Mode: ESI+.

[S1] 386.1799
msms = [(351.144, 1.00, "C18H23O7+ (loss of H2O + NH3)"), (337.129, 0.83, "C17H21O7+ (loss of CH7NO)"), (291.123, 0.75, "C16H19O5+ (loss of C2H9NO3)"), (319.118, 0.67, "C17H19O6+ (loss of CH9NO2)"), (277.108, 0.47, "C15H17O5+ (loss of C3H11NO3)"), (245.117, 0.46, "C15H17O3+ (loss of C3H11NO5)"), (231.102, 0.46), (259.097, 0.45, "C15H15O4+ (loss of C3H13NO4)"), (351.181, 0.43), (309.134, 0.43, "C16H21O6+ (loss of C2H7NO2)"), (323.150, 0.43, "C17H23O6+ (loss of CH5NO2)"), (273.113, 0.41, "C16H17O4+ (loss of C2H11NO4)"), (333.170, 0.41), (249.112, 0.40, "C14H17O4+ (loss of C4H11NO4)")]
Interpretation: Likely formula C18H24O8 ([M+NH4]+, ion C18H28NO8+). Observed at 4.1 min.

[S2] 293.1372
msms = [(293.138, 1.00, "C16H21O5+ (precursor)"), (233.117, 0.74, "C14H17O3+ (loss of C2H4O2)"), (215.107, 0.69, "C14H15O2+ (loss of C2H6O3)"), (187.112, 0.63, "C13H15O+ (loss of C3H6O4)"), (173.096, 0.60, "C12H13O+ (loss of C4H8O4)"), (275.129, 0.53, "C16H19O4+ (loss of H2O)"), (261.113, 0.51, "C15H17O4+ (loss of CH4O)"), (233.081, 0.50, "C13H13O4+ (loss of C3H8O)"), (247.133, 0.44, "C15H19O3+ (loss of CH2O2)"), (229.122, 0.40, "C15H17O2+ (loss of CH2O2 + H2O)"), (219.102, 0.36, "C13H15O3+ (loss of C3H6O2)"), (205.123, 0.35, "C13H17O2+ (loss of C3H4O3)"), (201.091, 0.34, "C13H13O2+ (loss of C3H8O3)"), (257.118, 0.33, "C16H17O3+ (loss of 2 H2O)")]
Interpretation: Ion formula C16H21O5+; adduct and structure open. Observed at 4.1 min.

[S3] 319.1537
msms = [(319.155, 1.00, "C18H23O5+ (precursor)"), (301.144, 0.36, "C18H21O4+ (loss of H2O)"), (259.134, 0.36, "C16H19O3+ (loss of C2H4O2)"), (273.149, 0.30, "C17H21O3+ (loss of CH2O2)"), (241.122, 0.23, "C16H17O2+ (loss of C2H6O3)"), (259.095, 0.21), (199.112, 0.21, "C14H15O+ (loss of C4H8O4)"), (213.127, 0.20, "C15H17O+ (loss of C3H6O4)"), (301.109, 0.19), (241.086, 0.18, "C15H13O3+ (loss of C3H10O2)"), (301.180, 0.17), (173.096, 0.17, "C12H13O+ (loss of C6H10O4)"), (231.101, 0.17, "C14H15O3+ (loss of C4H8O2)"), (213.092, 0.17, "C14H13O2+ (loss of C4H10O3)")]
Interpretation: Ion formula C18H23O5+; adduct and structure open. Observed at 4.1 min.

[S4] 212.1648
msms = [(166.159, 1.00, "C11H20N+ (loss of CH2O2)"), (212.165, 0.96, "C12H22NO2+ (precursor)"), (149.133, 0.74, "C11H17+ (loss of CH5NO2)"), (83.086, 0.38, "C6H11+ (loss of C6H11NO2)"), (93.070, 0.33, "C7H9+ (loss of C5H13NO2)"), (81.071, 0.30, "C6H9+ (loss of C6H13NO2)"), (107.086, 0.26, "C8H11+ (loss of C4H11NO2)"), (167.143, 0.23, "C11H19O+ (loss of CH3NO)"), (194.154, 0.20, "C12H20NO+ (loss of H2O)"), (121.102, 0.19, "C9H13+ (loss of C3H9NO2)"), (184.170, 0.15, "C11H22NO+ (loss of CO)"), (97.065, 0.15, "C6H9O+ (loss of C6H13NO)"), (95.086, 0.14, "C7H11+ (loss of C5H11NO2)"), (111.081, 0.13, "C7H11O+ (loss of C5H11NO)")]
Interpretation: Ion formula C12H22NO2+; adduct and structure open. Observed at 4.1 min.

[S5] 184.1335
msms = [(121.102, 1.00, "C9H13+ (loss of CH5NO2)"), (184.133, 0.69, "C10H18NO2+ (precursor)"), (138.128, 0.60, "C9H16N+ (loss of CH2O2)"), (139.112, 0.55, "C9H15O+ (loss of CH3NO)"), (93.070, 0.45, "C7H9+ (loss of C3H9NO2)"), (97.102, 0.37, "C7H13+ (loss of C3H5NO2)"), (81.071, 0.32, "C6H9+ (loss of C4H9NO2)"), (156.139, 0.20, "C9H18NO+ (loss of CO)"), (79.055, 0.19, "C6H7+ (loss of C4H11NO2)"), (97.065, 0.18, "C6H9O+ (loss of C4H9NO)"), (149.096, 0.18, "C10H13O+ (loss of H2O + NH3)"), (95.086, 0.16, "C7H11+ (loss of C3H7NO2)"), (107.086, 0.15, "C8H11+ (loss of C2H7NO2)"), (100.076, 0.15)]
Interpretation: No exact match. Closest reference: Sebacic acid, O=C(O)CCCCCCCCC(=O)O ([M+H-H2O]+ 185.1172), shifted by -0.9840 (+HN -O). That gives C10H18NO2+. The formula is firmer than the structure. Observed at 4.1 min.

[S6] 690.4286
msms = [(99.045, 1.00, "C5H7O2+"), (89.060, 0.68, "C4H9O2+"), (133.086, 0.53, "C6H13O3+"), (215.128, 0.25, "C11H19O4+"), (99.081, 0.16, "C6H11O+"), (87.045, 0.15, "C4H7O2+"), (177.112, 0.13, "C8H17O4+"), (81.071, 0.07, "C6H9+"), (187.133, 0.07, "C10H19O3+"), (143.107, 0.07, "C8H15O2+"), (303.182, 0.05, "C15H27O6+"), (259.155, 0.05, "C13H23O5+"), (117.055, 0.04, "C5H9O3+"), (143.071, 0.04)]
Interpretation: Likely formula C31H60O15 ([M+NH4]+, ion C31H64NO15+). Likely class: Organooxygen compounds. Observed at 4.1 min.
Structure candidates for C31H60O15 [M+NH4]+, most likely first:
  C#CCOCCOCCOCCOCCOCCOCCOCCOCCOCCOCCOCCOCCOCCOCCO 19%
  C=CC(=O)OCCOCCOCCOCCOCCOCCOCCOCCOCCOCCOCCOCCOCCOCC 6%
  none of these 75%

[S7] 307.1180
msms = [(243.065, 1.00, "C14H11O4+ (loss of C2H8O2)"), (215.070, 0.71, "C13H11O3+ (loss of C3H8O3)"), (307.117, 0.21, "C16H19O6+ (precursor)"), (187.076, 0.18, "C12H11O2+ (loss of C4H8O4)"), (229.123, 0.16, "C15H17O2+ (loss of CH2O4)"), (275.092, 0.15, "C15H15O5+ (loss of CH4O)"), (289.144, 0.14), (247.133, 0.14), (154.123, 0.13), (247.097, 0.12, "C14H15O4+ (loss of C2H4O2)"), (187.112, 0.12, "C13H15O+ (loss of C3H4O5)"), (201.128, 0.11, "C14H17O+ (loss of C2H2O5)"), (233.117, 0.11, "C14H17O3+ (loss of C2H2O3)"), (261.149, 0.10)]
Interpretation: Ion formula C16H19O6+; adduct and structure open. Observed at 4.1 min.

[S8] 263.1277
msms = [(263.128, 1.00, "C15H19O4+ (precursor)"), (189.091, 0.27, "C12H13O2+ (loss of C3H6O2)"), (245.081, 0.22), (171.081, 0.22, "C12H11O+ (loss of C3H8O3)"), (203.107, 0.19, "C13H15O2+ (loss of C2H4O2)"), (217.123, 0.14, "C14H17O2+ (loss of CH2O2)"), (203.071, 0.14, "C12H11O3+ (loss of C3H8O)"), (245.117, 0.14, "C15H17O3+ (loss of H2O)"), (175.112, 0.11, "C12H15O+ (loss of C3H4O3)"), (175.076, 0.11, "C11H11O2+ (loss of C4H8O2)"), (199.076, 0.10, "C13H11O2+ (loss of C2H8O2)"), (161.096, 0.10, "C11H13O+ (loss of C4H6O3)"), (143.086, 0.09, "C11H11+ (loss of C4H8O4)"), (217.087, 0.08, "C13H13O3+ (loss of C2H6O)")]
Interpretation: Ion formula C15H19O4+; adduct and structure open. Observed at 4.2 min.

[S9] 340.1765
msms = [(323.150, 1.00, "C17H23O6+ (loss of NH3)"), (305.139, 0.81, "C17H21O5+ (loss of H2O + NH3)"), (273.149, 0.59), (305.176, 0.58), (245.118, 0.52, "C15H17O3+ (loss of C2H9NO3)"), (263.128, 0.48, "C15H19O4+ (loss of C2H7NO2)"), (291.123, 0.47, "C16H19O5+ (loss of CH7NO)"), (277.144, 0.44, "C16H21O4+ (loss of CH5NO2)"), (323.186, 0.32), (203.107, 0.32, "C13H15O2+ (loss of C4H11NO4)"), (259.134, 0.31, "C16H19O3+ (loss of CH7NO3)"), (157.101, 0.31, "C12H13+ (loss of C5H13NO6)"), (217.123, 0.31, "C14H17O2+ (loss of C3H9NO4)"), (287.165, 0.30)]
Interpretation: Likely formula C17H22O6 ([M+NH4]+, ion C17H26NO6+). Observed at 4.2 min.

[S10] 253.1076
msms = [(153.091, 1.00, "C9H13O2+ (loss of C4H4O3)"), (193.086, 0.74, "C11H13O3+ (loss of C2H4O2)"), (123.081, 0.67, "C8H11O+ (loss of C5H6O4)"), (151.076, 0.67, "C9H11O2+ (loss of C4H6O3)"), (169.086, 0.55, "C9H13O3+ (loss of C4H4O2)"), (179.071, 0.47, "C10H11O3+ (loss of C3H6O2)"), (95.086, 0.39, "C7H11+ (loss of C6H6O5)"), (253.108, 0.33, "C13H17O5+ (precursor)"), (221.081, 0.22, "C12H13O4+ (loss of CH4O)"), (235.133, 0.18), (165.091, 0.16, "C10H13O2+ (loss of C3H4O3)"), (175.112, 0.15, "C12H15O+ (loss of CH2O4)"), (135.081, 0.15, "C9H11O+ (loss of C4H6O4)"), (119.086, 0.14, "C9H11+ (loss of C4H6O5)")]
Interpretation: Ion formula C13H17O5+; adduct and structure open. Observed at 4.2 min.

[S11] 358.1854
msms = [(309.134, 1.00, "C16H21O6+ (loss of CH7NO)"), (291.123, 0.88, "C16H19O5+ (loss of CH9NO2)"), (323.150, 0.85, "C17H23O6+ (loss of H2O + NH3)"), (263.128, 0.83, "C15H19O4+ (loss of C2H9NO3)"), (341.160, 0.77, "C17H25O7+ (loss of NH3)"), (231.102, 0.68, "C14H15O3+ (loss of C3H13NO4)"), (249.113, 0.65, "C14H17O4+ (loss of C3H11NO3)"), (281.139, 0.61, "C15H21O5+ (loss of C2H7NO2)"), (203.107, 0.52), (221.117, 0.48, "C13H17O3+ (loss of C4H11NO4)"), (245.118, 0.48, "C15H17O3+ (loss of C2H11NO4)"), (277.144, 0.45, "C16H21O4+ (loss of CH7NO3)"), (207.102, 0.41, "C12H15O3+ (loss of C5H13NO4)"), (189.091, 0.39, "C12H13O2+ (loss of C5H15NO5)")]
Interpretation: Likely formula C17H24O7 ([M+NH4]+, ion C17H28NO7+). Likely class: Prenol lipids. Observed at 4.3 min.

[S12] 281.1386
msms = [(221.117, 1.00, "C13H17O3+ (loss of C2H4O2)"), (281.139, 0.96, "C15H21O5+ (precursor)"), (203.107, 0.89, "C13H15O2+ (loss of C2H6O3)"), (175.112, 0.78, "C12H15O+ (loss of C3H6O4)"), (249.112, 0.73, "C14H17O4+ (loss of CH4O)"), (161.096, 0.68, "C11H13O+ (loss of C4H8O4)"), (189.092, 0.57, "C12H13O2+ (loss of C3H8O3)"), (221.082, 0.52, "C12H13O4+ (loss of C3H8O)"), (235.133, 0.51, "C14H19O3+ (loss of CH2O2)"), (263.128, 0.48, "C15H19O4+ (loss of H2O)"), (133.102, 0.47, "C10H13+ (loss of C5H8O5)"), (207.102, 0.44, "C12H15O3+ (loss of C3H6O2)"), (119.086, 0.40, "C9H11+ (loss of C6H10O5)"), (175.076, 0.40, "C11H11O2+ (loss of C4H10O3)")]
Interpretation: Ion formula C15H21O5+; adduct and structure open. Observed at 4.3 min.

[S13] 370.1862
msms = [(335.150, 1.00, "C18H23O6+ (loss of H2O + NH3)"), (154.123, 0.84, "C9H16NO+"), (275.128, 0.76, "C16H19O4+ (loss of C2H9NO3)"), (321.134, 0.75, "C17H21O6+ (loss of CH7NO)"), (353.160, 0.70, "C18H25O7+ (loss of NH3)"), (303.123, 0.65, "C17H19O5+ (loss of CH9NO2)"), (261.076, 0.58), (307.155, 0.51, "C17H23O5+ (loss of CH5NO2)"), (261.114, 0.49, "C15H17O4+ (loss of C3H11NO3)"), (171.150, 0.49), (293.139, 0.49, "C16H21O5+ (loss of C2H7NO2)"), (155.127, 0.49), (257.117, 0.46, "C16H17O3+ (loss of C2H11NO4)"), (335.186, 0.46)]
Interpretation: Ion formula C18H28NO7+; adduct and structure open. Observed at 4.3 min.

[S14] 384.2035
msms = [(349.165, 1.00, "C19H25O6+ (loss of H2O + NH3)"), (317.139, 0.71, "C18H21O5+ (loss of CH9NO2)"), (289.144, 0.69, "C17H21O4+ (loss of C2H9NO3)"), (335.150, 0.67, "C18H23O6+ (loss of CH7NO)"), (331.154, 0.62, "C19H23O5+ (loss of 2 H2O + NH3)"), (367.176, 0.58, "C19H27O7+ (loss of NH3)"), (271.134, 0.53, "C17H19O3+ (loss of C2H11NO4)"), (229.123, 0.46), (335.113, 0.46), (321.170, 0.45, "C18H25O5+ (loss of CH5NO2)"), (275.129, 0.44, "C16H19O4+ (loss of C3H11NO3)"), (289.108, 0.42, "C16H17O5+ (loss of C3H13NO2)"), (303.160, 0.40, "C18H23O4+ (loss of CH7NO3)"), (215.108, 0.40)]
Interpretation: Likely formula C19H26O7 ([M+NH4]+, ion C19H30NO7+). Observed at 4.3 min.

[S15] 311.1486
msms = [(177.091, 1.00, "C11H13O2+ (loss of C5H10O4)"), (251.129, 0.77, "C14H19O4+ (loss of C2H4O2)"), (233.118, 0.64, "C14H17O3+ (loss of C2H6O3)"), (219.102, 0.62, "C13H15O3+ (loss of C3H8O3)"), (279.123, 0.56, "C15H19O5+ (loss of CH4O)"), (191.107, 0.48, "C12H15O2+ (loss of C4H8O4)"), (205.123, 0.45, "C13H17O2+ (loss of C3H6O4)"), (173.096, 0.44, "C12H13O+ (loss of C4H10O5)"), (205.087, 0.43, "C12H13O3+ (loss of C4H10O3)"), (187.112, 0.42, "C13H15O+ (loss of C3H8O5)"), (119.086, 0.41, "C9H11+ (loss of C7H12O6)"), (219.066, 0.41), (261.113, 0.41, "C15H17O4+ (loss of CH6O2)"), (191.071, 0.40, "C11H11O3+ (loss of C5H12O3)")]
Interpretation: Likely formula C16H22O6 ([M+H]+, ion C16H23O6+). Observed at 4.3 min.

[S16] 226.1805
msms = [(226.180, 1.00, "C13H24NO2+ (precursor)"), (180.175, 0.88, "C12H22N+ (loss of CH2O2)"), (163.148, 0.42, "C12H19+ (loss of CH5NO2)"), (81.071, 0.31, "C6H9+ (loss of C7H15NO2)"), (95.086, 0.27, "C7H11+ (loss of C6H13NO2)"), (83.086, 0.27, "C6H11+ (loss of C7H13NO2)"), (107.086, 0.23, "C8H11+ (loss of C5H13NO2)"), (121.102, 0.21, "C9H13+ (loss of C4H11NO2)"), (208.170, 0.19, "C13H22NO+ (loss of H2O)"), (97.102, 0.19, "C7H13+ (loss of C6H11NO2)"), (93.071, 0.14, "C7H9+ (loss of C6H15NO2)"), (181.159, 0.13, "C12H21O+ (loss of CH3NO)"), (198.186, 0.10), (173.133, 0.10, "C13H17+ (loss of 2 H2O + NH3)")]
Interpretation: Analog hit: Brassylic acid | O=C(O)CCCCCCCCCCCC(=O)O | [M+H-H2O]+ | delta -0.9840 | +HN -O. Ion formula C13H24NO2+. Probably O replaced by NH (such as acid to amide); the site is not known. The link is tentative. Observed at 4.3 min.

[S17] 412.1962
msms = [(377.160, 1.00, "C20H25O7+ (loss of H2O + NH3)"), (345.135, 0.84, "C19H21O6+ (loss of CH9NO2)"), (363.146, 0.82, "C19H23O7+ (loss of CH7NO)"), (317.140, 0.75, "C18H21O5+ (loss of C2H9NO3)"), (377.199, 0.74), (395.168, 0.61), (335.150, 0.56, "C18H23O6+ (loss of C2H7NO2)"), (349.166, 0.52, "C19H25O6+ (loss of CH5NO2)"), (303.124, 0.50, "C17H19O5+ (loss of C3H11NO3)"), (257.118, 0.47), (275.129, 0.44, "C16H19O4+ (loss of C4H11NO4)"), (331.155, 0.43, "C19H23O5+ (loss of CH7NO3)"), (299.130, 0.43, "C18H19O4+ (loss of C2H11NO4)"), (345.172, 0.42)]
Interpretation: Likely formula C20H26O8 ([M+NH4]+, ion C20H30NO8+). Observed at 4.3 min.

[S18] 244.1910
msms = [(226.180, 1.00, "C13H24NO2+ (loss of H2O)"), (180.175, 0.34, "C12H22N+ (loss of CH2O2 + H2O)"), (163.148, 0.18, "C12H19+ (loss of CH7NO3)"), (208.170, 0.14, "C13H22NO+ (loss of 2 H2O)"), (81.071, 0.10, "C6H9+ (loss of C7H17NO3)"), (95.086, 0.08, "C7H11+ (loss of C6H15NO3)"), (83.086, 0.08, "C6H11+ (loss of C7H15NO3)"), (107.086, 0.07, "C8H11+ (loss of C5H15NO3)"), (121.102, 0.07, "C9H13+ (loss of C4H13NO3)"), (181.159, 0.06, "C12H21O+ (loss of CH5NO2)"), (198.185, 0.06, "C12H24NO+ (loss of CH2O2)"), (97.102, 0.05, "C7H13+ (loss of C6H13NO3)"), (173.133, 0.05, "C13H17+ (loss of H9NO3)"), (93.070, 0.04)]
Interpretation: Likely formula C13H25NO3 ([M+H]+, ion C13H26NO3+). Likely class: Fatty Acyls. Observed at 4.3 min.
Structure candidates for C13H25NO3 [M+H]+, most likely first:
  13-amino-13-oxotridecanoic acid, NC(=O)CCCCCCCCCCCC(=O)O (in silico) 21%
  none of these 79%

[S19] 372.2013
msms = [(305.139, 1.00, "C17H21O5+ (loss of CH9NO2)"), (323.150, 0.97, "C17H23O6+ (loss of CH7NO)"), (337.166, 0.88, "C18H25O6+ (loss of H2O + NH3)"), (277.144, 0.79, "C16H21O4+ (loss of C2H9NO3)"), (245.118, 0.76, "C15H17O3+ (loss of C3H13NO4)"), (337.128, 0.72), (323.113, 0.70), (277.108, 0.65, "C15H17O5+ (loss of C3H13NO2)"), (319.155, 0.60, "C18H23O5+ (loss of 2 H2O + NH3)"), (259.134, 0.60, "C16H19O3+ (loss of C2H11NO4)"), (217.122, 0.56), (295.119, 0.56, "C15H19O6+ (loss of C3H11NO)"), (263.092, 0.55), (295.155, 0.48, "C16H23O5+ (loss of C2H7NO2)")]
Interpretation: Likely formula C18H26O7 ([M+NH4]+, ion C18H30NO7+). Likely class: Prenol lipids. Observed at 4.4 min.

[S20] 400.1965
msms = [(351.145, 1.00, "C18H23O7+ (loss of CH7NO)"), (333.134, 0.87, "C18H21O6+ (loss of CH9NO2)"), (365.160, 0.75, "C19H25O7+ (loss of H2O + NH3)"), (305.139, 0.68, "C17H21O5+ (loss of C2H9NO3)"), (291.123, 0.61, "C16H19O5+ (loss of C3H11NO3)"), (245.117, 0.57), (323.149, 0.55, "C17H23O6+ (loss of C2H7NO2)"), (273.112, 0.52, "C16H17O4+ (loss of C3H13NO4)"), (287.128, 0.51, "C17H19O4+ (loss of C2H11NO4)"), (217.122, 0.44, "C14H17O2+ (loss of C5H13NO6)"), (259.132, 0.41), (351.107, 0.40), (319.152, 0.39), (231.102, 0.39)]
Interpretation: Likely formula C19H26O8 ([M+NH4]+, ion C19H30NO8+). Observed at 4.4 min.

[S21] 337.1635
msms = [(337.165, 1.00, "C18H25O6+ (precursor)"), (259.134, 0.96, "C16H19O3+ (loss of C2H6O3)"), (319.155, 0.85, "C18H23O5+ (loss of H2O)"), (245.118, 0.81, "C15H17O3+ (loss of C3H8O3)"), (217.122, 0.67, "C14H17O2+ (loss of C4H8O4)"), (287.128, 0.61, "C17H19O4+ (loss of CH6O2)"), (217.087, 0.59, "C13H13O3+ (loss of C5H12O3)"), (277.144, 0.59, "C16H21O4+ (loss of C2H4O2)"), (305.139, 0.58, "C17H21O5+ (loss of CH4O)"), (199.112, 0.56, "C14H15O+ (loss of C4H10O5)"), (203.107, 0.56, "C13H15O2+ (loss of C5H10O4)"), (231.138, 0.54, "C15H19O2+ (loss of C3H6O4)"), (291.160, 0.53, "C17H23O4+ (loss of CH2O2)"), (189.091, 0.51, "C12H13O2+ (loss of C6H12O4)")]
Interpretation: Likely formula C18H24O6 ([M+H]+, ion C18H25O6+). Observed at 4.4 min.

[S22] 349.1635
msms = [(349.164, 1.00, "C19H25O6+ (precursor)"), (271.133, 0.49, "C17H19O3+ (loss of C2H6O3)"), (229.123, 0.48, "C15H17O2+ (loss of C4H8O4)"), (317.139, 0.44, "C18H21O5+ (loss of CH4O)"), (331.154, 0.41, "C19H23O5+ (loss of H2O)"), (257.117, 0.37, "C16H17O3+ (loss of C3H8O3)"), (331.191, 0.36), (289.144, 0.36, "C17H21O4+ (loss of C2H4O2)"), (243.138, 0.36, "C16H19O2+ (loss of C3H6O4)"), (303.160, 0.30, "C18H23O4+ (loss of CH2O2)"), (215.107, 0.29, "C14H15O2+ (loss of C5H10O4)"), (211.112, 0.28, "C15H15O+ (loss of C4H10O5)"), (271.097, 0.28, "C16H15O4+ (loss of C3H10O2)"), (299.128, 0.27, "C18H19O4+ (loss of CH6O2)")]
Interpretation: Ion formula C19H25O6+; adduct and structure open. Observed at 4.4 min.

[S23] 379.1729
msms = [(379.176, 1.00, "C20H27O7+ (precursor)"), (301.144, 0.73, "C18H21O4+ (loss of C2H6O3)"), (361.163, 0.62), (241.122, 0.60, "C16H17O2+ (loss of C4H10O5)"), (287.129, 0.56, "C17H19O4+ (loss of C3H8O3)"), (347.150, 0.54, "C19H23O6+ (loss of CH4O)"), (269.118, 0.50, "C17H17O3+ (loss of C3H10O4)"), (329.140, 0.49, "C19H21O5+ (loss of CH6O2)"), (227.107, 0.46, "C15H15O2+ (loss of C5H12O5)"), (283.133, 0.46, "C18H19O3+ (loss of C2H8O4)"), (259.134, 0.44, "C16H19O3+ (loss of C4H8O4)"), (213.128, 0.43, "C15H17O+ (loss of C5H10O6)"), (199.112, 0.43, "C14H15O+ (loss of C6H12O6)"), (273.149, 0.42, "C17H21O3+ (loss of C3H6O4)")]
Interpretation: Likely formula C20H26O7 ([M+H]+, ion C20H27O7+). Observed at 4.4 min.

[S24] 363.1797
msms = [(363.180, 1.00, "C20H27O6+ (precursor)"), (331.155, 0.76, "C19H23O5+ (loss of CH4O)"), (345.171, 0.66, "C20H25O5+ (loss of H2O)"), (285.149, 0.59, "C18H21O3+ (loss of C2H6O3)"), (271.133, 0.46, "C17H19O3+ (loss of C3H8O3)"), (299.165, 0.43, "C19H23O3+ (loss of CH2O2 + H2O)"), (285.113, 0.41, "C17H17O4+ (loss of C3H10O2)"), (211.112, 0.40, "C15H15O+ (loss of C5H12O5)"), (229.123, 0.40, "C15H17O2+ (loss of C5H10O4)"), (257.153, 0.39, "C17H21O2+ (loss of C3H6O4)"), (317.175, 0.38, "C19H25O4+ (loss of CH2O2)"), (243.102, 0.38, "C15H15O3+ (loss of C5H12O3)"), (243.139, 0.38, "C16H19O2+ (loss of C4H8O4)"), (313.144, 0.38, "C19H21O4+ (loss of CH6O2)")]
Interpretation: Ion formula C20H27O6+; adduct and structure open. Observed at 4.4 min.

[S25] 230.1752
msms = [(198.149, 1.00, "C11H20NO2+ (loss of CH4O)"), (135.117, 0.39, "C10H15+ (loss of C2H9NO3)"), (153.128, 0.25, "C10H17O+ (loss of C2H7NO2)"), (152.144, 0.21, "C10H18N+ (loss of C2H6O3)"), (180.138, 0.17, "C11H18NO+ (loss of CH6O2)"), (107.086, 0.09, "C8H11+ (loss of C4H13NO3)"), (97.065, 0.08, "C6H9O+ (loss of C6H15NO2)"), (163.112, 0.08, "C11H15O+ (loss of CH9NO2)"), (170.154, 0.08, "C10H20NO+ (loss of C2H4O2)"), (93.070, 0.07, "C7H9+ (loss of C5H15NO3)"), (81.071, 0.05, "C6H9+ (loss of C6H15NO3)"), (95.086, 0.05, "C7H11+ (loss of C5H13NO3)"), (79.055, 0.04), (145.101, 0.04)]
Interpretation: Likely formula C12H23NO3 ([M+H]+, ion C12H24NO3+). Likely class: Fatty Acyls. Observed at 4.4 min.

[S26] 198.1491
msms = [(135.117, 1.00, "C10H15+ (loss of CH5NO2)"), (198.149, 0.93, "C11H20NO2+ (precursor)"), (152.144, 0.87, "C10H18N+ (loss of CH2O2)"), (153.128, 0.40, "C10H17O+ (loss of CH3NO)"), (107.086, 0.39, "C8H11+ (loss of C3H9NO2)"), (93.071, 0.33, "C7H9+ (loss of C4H11NO2)"), (97.065, 0.24, "C6H9O+ (loss of C5H11NO)"), (180.138, 0.21, "C11H18NO+ (loss of H2O)"), (81.071, 0.20, "C6H9+ (loss of C5H11NO2)"), (170.154, 0.18, "C10H20NO+ (loss of CO)"), (95.086, 0.18, "C7H11+ (loss of C4H9NO2)"), (79.055, 0.15, "C6H7+ (loss of C5H13NO2)"), (100.076, 0.14, "C5H10NO+ (loss of C6H10O)"), (111.117, 0.13, "C8H15+ (loss of C3H5NO2)")]
Interpretation: Ion formula C11H20NO2+; adduct and structure open. Observed at 4.4 min.

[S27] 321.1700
msms = [(321.170, 1.00, "C18H25O5+ (precursor)"), (243.138, 0.64, "C16H19O2+ (loss of C2H6O3)"), (303.160, 0.55, "C18H23O4+ (loss of H2O)"), (261.113, 0.48, "C15H17O4+ (loss of C3H8O)"), (261.149, 0.43, "C16H21O3+ (loss of C2H4O2)"), (201.091, 0.41, "C13H13O2+ (loss of C5H12O3)"), (201.128, 0.40, "C14H17O+ (loss of C4H8O4)"), (243.103, 0.39, "C15H15O3+ (loss of C3H10O2)"), (215.107, 0.39, "C14H15O2+ (loss of C4H10O3)"), (173.096, 0.37, "C12H13O+ (loss of C6H12O4)"), (289.144, 0.36, "C17H21O4+ (loss of CH4O)"), (229.087, 0.35), (215.143, 0.34, "C15H19O+ (loss of C3H6O4)"), (289.108, 0.34)]
Interpretation: Ion formula C18H25O5+; adduct and structure open. Observed at 4.5 min.

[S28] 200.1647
msms = [(81.071, 1.00, "C6H9+ (loss of C5H13NO2)"), (95.086, 0.96, "C7H11+ (loss of C4H11NO2)"), (147.117, 0.57, "C11H15+ (loss of 2 H2O + NH3)"), (85.065, 0.49, "C5H9O+ (loss of C6H13NO)"), (165.128, 0.38, "C11H17O+ (loss of H2O + NH3)"), (183.138, 0.19, "C11H19O2+ (loss of NH3)"), (123.117, 0.15, "C9H15+ (loss of C2H7NO2)"), (119.086, 0.14, "C9H11+ (loss of C2H11NO2)"), (105.070, 0.13, "C8H9+ (loss of C3H13NO2)"), (121.102, 0.12, "C9H13+ (loss of C2H9NO2)"), (91.055, 0.11, "C7H7+ (loss of C4H15NO2)"), (99.081, 0.09, "C6H11O+ (loss of C5H11NO)"), (128.951, 0.08), (137.133, 0.08, "C10H17+ (loss of CH5NO2)")]
Interpretation: Ion formula C11H22NO2+; adduct and structure open. Observed at 4.5 min.

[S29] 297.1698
msms = [(247.133, 1.00, "C15H19O3+ (loss of CH6O2)"), (185.133, 0.90, "C14H17+ (loss of C2H8O5)"), (187.076, 0.83), (143.086, 0.75, "C11H11+ (loss of C5H14O5)"), (205.086, 0.63), (135.044, 0.63, "C8H7O2+ (loss of C8H18O3)"), (177.091, 0.54, "C11H13O2+ (loss of C5H12O3)"), (219.138, 0.54, "C14H19O2+ (loss of C2H6O3)"), (237.148, 0.43, "C14H21O3+ (loss of C2H4O2)"), (265.144, 0.36, "C15H21O4+ (loss of CH4O)"), (237.112, 0.31, "C13H17O4+ (loss of C3H8O)"), (229.123, 0.29, "C15H17O2+ (loss of CH8O3)"), (133.101, 0.25, "C10H13+ (loss of C6H12O5)"), (191.107, 0.21, "C12H15O2+ (loss of C4H10O3)")]
Interpretation: Ion formula C16H25O5+; adduct and structure open. Observed at 4.5 min.

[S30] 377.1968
msms = [(377.196, 1.00, "C21H29O6+ (precursor)"), (345.171, 0.36, "C20H25O5+ (loss of CH4O)"), (359.186, 0.32, "C21H27O5+ (loss of H2O)"), (299.165, 0.30, "C19H23O3+ (loss of C2H6O3)"), (327.160, 0.28, "C20H23O4+ (loss of CH6O2)"), (285.149, 0.27, "C18H21O3+ (loss of C3H8O3)"), (303.160, 0.26, "C18H23O4+ (loss of C3H6O2)"), (281.154, 0.24, "C19H21O2+ (loss of C2H8O4)"), (345.134, 0.24), (299.129, 0.23, "C18H19O4+ (loss of C3H10O2)"), (257.153, 0.23, "C17H21O2+ (loss of C4H8O4)"), (239.143, 0.23, "C17H19O+ (loss of C4H10O5)"), (257.117, 0.20, "C16H17O3+ (loss of C5H12O3)"), (239.107, 0.20)]
Interpretation: Ion formula probably C21H29O6+. Observed at 4.6 min.

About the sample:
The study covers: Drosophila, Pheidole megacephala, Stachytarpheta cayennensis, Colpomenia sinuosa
Acquired on: Q Exactive
Preparation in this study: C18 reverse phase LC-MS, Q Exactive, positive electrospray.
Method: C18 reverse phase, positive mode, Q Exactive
Extract: methanol (100%)
Latitude and longitude as deposited: 21.63 N, 158.04 W
Material: seawater dissolved organic matter
Study: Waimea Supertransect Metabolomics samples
